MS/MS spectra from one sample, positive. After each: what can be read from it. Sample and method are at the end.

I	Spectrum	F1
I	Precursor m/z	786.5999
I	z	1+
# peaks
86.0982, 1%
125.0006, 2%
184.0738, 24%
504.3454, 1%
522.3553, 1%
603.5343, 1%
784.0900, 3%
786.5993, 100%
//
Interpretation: Fragments are those of a phosphatidylcholine. Mass fits PC 36:2, C44H84NO8P, as [M+H]+. Retention time: 6.7 min.
Fragment ions: 125.0006 C2H6O4P+ | 184.0738 C5H15NO4P+ | 522.3553 C26H53NO7P+ | 786.5993 C44H85NO8P+ (precursor)

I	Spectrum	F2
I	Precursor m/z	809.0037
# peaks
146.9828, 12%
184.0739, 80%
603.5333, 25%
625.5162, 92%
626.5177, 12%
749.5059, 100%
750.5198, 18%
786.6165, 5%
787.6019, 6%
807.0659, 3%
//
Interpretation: Not annotated. Retention time: 6.8 min.

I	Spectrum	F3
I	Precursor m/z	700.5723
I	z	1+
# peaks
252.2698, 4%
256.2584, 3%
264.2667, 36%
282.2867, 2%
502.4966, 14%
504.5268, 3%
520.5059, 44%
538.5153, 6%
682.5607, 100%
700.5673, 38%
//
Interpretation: [M+H]+ of HexCer 18:1;O2/16:0, C40H77NO8 (rule-based lipid annotation). Retention time: 6.2 min.
Fragment ions: 264.2667 C18H34N+ | 502.4966 C34H64NO+ | 520.5059 C34H66NO2+ | 682.5607 C40H76NO7+ loss of H2O | 700.5673 C40H78NO8+ (precursor)

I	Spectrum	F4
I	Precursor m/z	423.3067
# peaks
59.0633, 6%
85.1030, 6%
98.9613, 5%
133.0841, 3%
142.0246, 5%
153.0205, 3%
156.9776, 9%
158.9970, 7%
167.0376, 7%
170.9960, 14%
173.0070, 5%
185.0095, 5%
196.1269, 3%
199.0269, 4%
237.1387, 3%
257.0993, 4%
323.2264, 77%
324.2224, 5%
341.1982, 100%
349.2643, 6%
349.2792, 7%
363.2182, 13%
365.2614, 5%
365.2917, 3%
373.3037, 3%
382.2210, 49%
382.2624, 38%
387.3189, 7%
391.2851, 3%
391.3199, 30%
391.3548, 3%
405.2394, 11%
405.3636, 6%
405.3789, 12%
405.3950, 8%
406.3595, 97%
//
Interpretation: Unassigned. Retention time: 3.2 min.

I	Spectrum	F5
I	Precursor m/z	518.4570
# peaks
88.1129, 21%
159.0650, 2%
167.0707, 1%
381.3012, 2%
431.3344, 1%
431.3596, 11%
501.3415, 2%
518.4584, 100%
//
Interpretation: Unknown. Retention time: 5.4 min.

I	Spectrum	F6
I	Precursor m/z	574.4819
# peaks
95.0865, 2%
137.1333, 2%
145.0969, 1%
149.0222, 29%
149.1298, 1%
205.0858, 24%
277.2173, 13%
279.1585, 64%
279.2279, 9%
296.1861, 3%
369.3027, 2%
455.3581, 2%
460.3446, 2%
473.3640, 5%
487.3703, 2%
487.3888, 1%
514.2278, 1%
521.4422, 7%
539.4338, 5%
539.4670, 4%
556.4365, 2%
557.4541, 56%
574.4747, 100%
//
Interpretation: Unassigned. Retention time: 3.5 min.

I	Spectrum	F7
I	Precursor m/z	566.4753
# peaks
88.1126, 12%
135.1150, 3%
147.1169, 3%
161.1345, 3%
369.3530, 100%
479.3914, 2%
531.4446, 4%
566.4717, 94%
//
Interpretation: Not annotated. Retention time: 4.2 min.

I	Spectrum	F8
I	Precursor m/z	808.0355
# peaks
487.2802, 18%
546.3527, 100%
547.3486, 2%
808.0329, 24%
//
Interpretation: Unassigned. Retention time: 2.4 min.

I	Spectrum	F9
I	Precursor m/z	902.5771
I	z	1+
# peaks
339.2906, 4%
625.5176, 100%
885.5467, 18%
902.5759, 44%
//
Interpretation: Ion C47H85NO13P+, likely [M+NH4]+ of C47H81O13P; structure open. Class: Glycerophospholipids. (p = 1.00). Retention time: 5.5 min.
Fragment ions: 339.2906 C21H39O3+ | 885.5467 C47H82O13P+ loss of NH3 | 902.5759 C47H85NO13P+ (precursor)

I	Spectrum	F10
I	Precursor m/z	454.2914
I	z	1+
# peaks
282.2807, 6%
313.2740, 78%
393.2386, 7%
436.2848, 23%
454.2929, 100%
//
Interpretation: Lipid: LPE 16:0 (C21H44NO7P, [M+H]+). The spectrum gives chain length, not branching or attachment site. Retention time: 1.7 min.
Fragment ions: 282.2807 C18H36NO+ | 313.2740 C19H37O3+ | 393.2386 C19H38O6P+ loss of C2H7NO | 436.2848 C21H43NO6P+ loss of H2O | 454.2929 C21H45NO7P+ (precursor)

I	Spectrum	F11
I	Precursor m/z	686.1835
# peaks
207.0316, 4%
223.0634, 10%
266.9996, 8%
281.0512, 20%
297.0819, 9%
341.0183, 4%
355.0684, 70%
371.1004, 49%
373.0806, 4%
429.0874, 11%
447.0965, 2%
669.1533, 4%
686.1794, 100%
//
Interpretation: No confident match or formula. Retention time: 6.1 min.

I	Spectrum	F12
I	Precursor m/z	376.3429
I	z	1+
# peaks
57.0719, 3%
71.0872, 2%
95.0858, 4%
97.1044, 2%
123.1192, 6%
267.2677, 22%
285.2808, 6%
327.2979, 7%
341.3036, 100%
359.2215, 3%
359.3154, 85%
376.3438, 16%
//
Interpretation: Ion C21H46NO4+, likely [M+NH4]+ of C21H42O4; structure open. (p = 0.99). Retention time: 3.7 min.
Fragment ions: 267.2677 C18H35O+ | 341.3036 C21H41O3+ loss of H2O + NH3 | 359.3154 C21H43O4+ loss of NH3 | 376.3438 C21H46NO4+ (precursor)

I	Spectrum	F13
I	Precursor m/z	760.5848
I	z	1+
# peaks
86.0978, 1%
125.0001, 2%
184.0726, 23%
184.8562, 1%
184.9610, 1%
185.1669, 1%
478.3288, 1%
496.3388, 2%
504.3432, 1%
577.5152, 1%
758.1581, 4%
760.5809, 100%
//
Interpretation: phosphatidylcholine; PC 34:1; C42H82NO8P; [M+H]+. Retention time: 6.6 min.
Fragment ions: 125.0001 C2H6O4P+ | 184.0726 C5H15NO4P+ | 496.3388 C24H51NO7P+ | 760.5809 C42H83NO8P+ (precursor)

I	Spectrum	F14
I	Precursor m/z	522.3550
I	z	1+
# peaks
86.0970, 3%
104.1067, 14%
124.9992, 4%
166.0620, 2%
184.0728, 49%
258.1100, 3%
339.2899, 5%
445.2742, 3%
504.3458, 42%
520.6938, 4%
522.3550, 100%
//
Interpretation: lysophosphatidylcholine; LPC 18:1; C26H52NO7P; [M+H]+. The chain is known only by its carbons and double bonds. Retention time: 1.8 min.
Fragment ions: 86.0970 C5H12N+ | 104.1067 C5H14NO+ | 124.9992 C2H6O4P+ | 184.0728 C5H15NO4P+ | 258.1100 C8H21NO6P+ | 339.2899 C21H39O3+ | 504.3458 C26H51NO6P+ loss of H2O | 522.3550 C26H53NO7P+ (precursor)

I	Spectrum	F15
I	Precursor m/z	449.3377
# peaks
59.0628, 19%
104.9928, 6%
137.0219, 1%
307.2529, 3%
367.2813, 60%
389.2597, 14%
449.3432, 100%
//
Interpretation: Not annotated. Retention time: 3.2 min.

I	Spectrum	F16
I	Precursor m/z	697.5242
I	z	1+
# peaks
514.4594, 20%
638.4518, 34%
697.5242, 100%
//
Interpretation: [M+Na]+ of SM 32:1;O2, C37H75N2O6P. (p = 0.96). Retention time: 5.0 min.
Fragment ions: 638.4518 C34H66NNaO6P+ loss of C3H9N | 697.5242 C37H75N2NaO6P+ (precursor)

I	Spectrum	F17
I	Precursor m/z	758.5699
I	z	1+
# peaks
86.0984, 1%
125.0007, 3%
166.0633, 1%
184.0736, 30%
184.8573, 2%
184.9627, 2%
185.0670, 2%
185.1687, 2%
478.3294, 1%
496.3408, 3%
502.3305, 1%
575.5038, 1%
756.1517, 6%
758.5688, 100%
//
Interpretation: Level 3: PC 34:2 | C42H80NO8P | [M+H]+. Only the total of carbons and double bonds is known. Retention time: 6.1 min.
Fragment ions: 125.0007 C2H6O4P+ | 184.0736 C5H15NO4P+ | 496.3408 C24H51NO7P+ | 758.5688 C42H81NO8P+ (precursor)

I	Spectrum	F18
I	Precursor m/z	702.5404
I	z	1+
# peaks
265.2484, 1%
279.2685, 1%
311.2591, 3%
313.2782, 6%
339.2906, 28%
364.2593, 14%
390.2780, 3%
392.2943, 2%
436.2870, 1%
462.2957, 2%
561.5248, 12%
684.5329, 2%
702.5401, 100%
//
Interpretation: Ion C39H77NO7P+, likely [M+H]+ of C39H76NO7P; structure open. (p = 1.00). Retention time: 7.2 min.
Fragment ions: 279.2685 C19H35O+ | 311.2591 C19H35O3+ | 313.2782 C22H35N+• | 339.2906 C21H39O3+ | 364.2593 C18H39NO4P+ | 390.2780 C20H41NO4P+ | 392.2943 C20H43NO4P+ | 462.2957 C23H45NO6P+ | 561.5248 C37H69O3+ | 684.5329 C39H75NO6P+ loss of H2O | 702.5401 C39H77NO7P+ (precursor)

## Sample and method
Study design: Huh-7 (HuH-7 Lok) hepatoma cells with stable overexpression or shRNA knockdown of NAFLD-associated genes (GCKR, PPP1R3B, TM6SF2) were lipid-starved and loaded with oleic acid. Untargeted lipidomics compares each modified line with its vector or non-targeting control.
Run type: pooled QC
Method: positive mode QTOF lipidomics
Project: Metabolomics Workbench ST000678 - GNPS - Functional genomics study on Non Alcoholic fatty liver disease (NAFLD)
